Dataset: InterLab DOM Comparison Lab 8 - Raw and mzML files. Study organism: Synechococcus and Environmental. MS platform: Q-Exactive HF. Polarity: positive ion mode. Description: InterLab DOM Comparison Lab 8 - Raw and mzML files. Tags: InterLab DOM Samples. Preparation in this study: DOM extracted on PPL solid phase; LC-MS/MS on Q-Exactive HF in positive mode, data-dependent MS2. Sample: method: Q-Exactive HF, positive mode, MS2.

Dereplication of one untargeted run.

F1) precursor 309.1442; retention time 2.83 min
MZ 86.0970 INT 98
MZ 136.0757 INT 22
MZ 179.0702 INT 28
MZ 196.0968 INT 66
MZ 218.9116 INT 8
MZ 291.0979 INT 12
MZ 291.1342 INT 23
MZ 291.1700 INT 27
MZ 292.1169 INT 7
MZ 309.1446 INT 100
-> Likely formula C15H20N2O5 ([M+H]+, ion C15H21N2O5+). Likely class: Carboxylic acids and derivatives.
Peak formulas, by exact mass: 86.0970 C5H12N+ | 136.0757 C8H10NO+ | 179.0702 C10H11O3+ | 196.0968 C10H14NO3+ | 291.1342 C15H19N2O4+ | 309.1446 precursor

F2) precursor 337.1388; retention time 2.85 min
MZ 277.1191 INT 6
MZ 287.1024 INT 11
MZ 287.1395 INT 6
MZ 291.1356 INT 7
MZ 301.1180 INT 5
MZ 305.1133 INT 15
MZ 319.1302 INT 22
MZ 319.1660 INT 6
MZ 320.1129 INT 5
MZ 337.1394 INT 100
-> Tentative composition C16H21N2O6+.
Peak formulas, by exact mass: 277.1191 C14H17N2O4+ | 287.1024 C15H15N2O4+ | 301.1180 C16H17N2O4+ | 305.1133 C15H17N2O5+ | 319.1302 C16H19N2O5+ | 320.1129 C16H18NO6+ | 337.1394 precursor

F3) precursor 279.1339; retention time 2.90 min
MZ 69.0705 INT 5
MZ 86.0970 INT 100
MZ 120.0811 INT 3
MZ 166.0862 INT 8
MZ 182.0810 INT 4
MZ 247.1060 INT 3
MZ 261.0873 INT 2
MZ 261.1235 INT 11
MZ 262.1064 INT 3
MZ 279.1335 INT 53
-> Composition C14H19N2O4+; not identified further. Likely class: Carboxylic acids and derivatives.
Peak formulas, by exact mass: 69.0705 C5H9+ | 86.0970 C5H12N+ | 166.0862 C9H12NO2+ | 261.1235 C14H17N2O3+ | 279.1335 precursor

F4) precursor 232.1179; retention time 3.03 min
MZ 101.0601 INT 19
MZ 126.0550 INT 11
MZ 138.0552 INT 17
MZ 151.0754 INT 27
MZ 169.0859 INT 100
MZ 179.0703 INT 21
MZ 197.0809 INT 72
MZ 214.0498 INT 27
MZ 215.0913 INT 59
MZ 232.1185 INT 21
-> Composition C10H18NO5+; not identified further.
Peak formulas, by exact mass: 101.0601 C5H9O2+ | 126.0550 C6H8NO2+ | 138.0552 C7H8NO2+ | 151.0754 C9H11O2+ | 169.0859 C9H13O3+ | 179.0703 C10H11O3+ | 197.0809 C10H13O4+ | 215.0913 C10H15O5+ | 232.1185 precursor

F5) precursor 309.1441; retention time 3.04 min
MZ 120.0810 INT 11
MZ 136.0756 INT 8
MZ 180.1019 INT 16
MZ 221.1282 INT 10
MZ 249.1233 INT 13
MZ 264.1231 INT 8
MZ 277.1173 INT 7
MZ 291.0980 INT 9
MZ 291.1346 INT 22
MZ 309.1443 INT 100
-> Likely formula C15H20N2O5 ([M+H]+, ion C15H21N2O5+).
Peak formulas, by exact mass: 120.0810 C8H10N+ | 136.0756 C8H10NO+ | 180.1019 C10H14NO2+ | 221.1282 C12H17N2O2+ | 249.1233 C13H17N2O3+ | 264.1231 C14H18NO4+ | 291.1346 C15H19N2O4+ | 309.1443 precursor

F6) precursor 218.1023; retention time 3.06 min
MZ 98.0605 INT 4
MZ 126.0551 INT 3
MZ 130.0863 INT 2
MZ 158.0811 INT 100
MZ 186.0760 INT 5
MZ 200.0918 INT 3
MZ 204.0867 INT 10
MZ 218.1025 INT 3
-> Composition C9H16NO5+; not identified further. Likely class: Carboxylic acids and derivatives.
Peak formulas, by exact mass: 98.0605 C5H8NO+ | 158.0811 C7H12NO3+ | 186.0760 C8H12NO4+ | 204.0867 C8H14NO5+ | 218.1025 precursor

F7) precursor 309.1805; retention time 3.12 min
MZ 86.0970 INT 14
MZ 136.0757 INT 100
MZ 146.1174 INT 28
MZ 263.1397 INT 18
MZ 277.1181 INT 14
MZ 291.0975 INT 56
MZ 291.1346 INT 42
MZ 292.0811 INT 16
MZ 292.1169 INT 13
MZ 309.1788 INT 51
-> Likely formula C16H24N2O4 ([M+H]+, ion C16H25N2O4+). Likely class: Carboxylic acids and derivatives.
Peak formulas, by exact mass: 86.0970 C5H12N+ | 136.0757 C8H10NO+ | 146.1174 C7H16NO2+ | 263.1397 C14H19N2O3+ | 309.1788 precursor

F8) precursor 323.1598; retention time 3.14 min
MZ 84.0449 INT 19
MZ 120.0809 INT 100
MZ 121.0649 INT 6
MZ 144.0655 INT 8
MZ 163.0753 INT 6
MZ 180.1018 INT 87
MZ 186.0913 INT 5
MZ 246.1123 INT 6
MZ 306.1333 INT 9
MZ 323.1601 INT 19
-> Composition C16H23N2O5+; not identified further. Likely class: Carboxylic acids and derivatives.
Peak formulas, by exact mass: 84.0449 C4H6NO+ | 120.0809 C8H10N+ | 121.0649 C8H9O+ | 144.0655 C6H10NO3+ | 163.0753 C10H11O2+ | 180.1018 C10H14NO2+ | 186.0913 C12H12NO+ | 246.1123 C14H16NO3+ | 306.1333 C16H20NO5+ | 323.1601 precursor
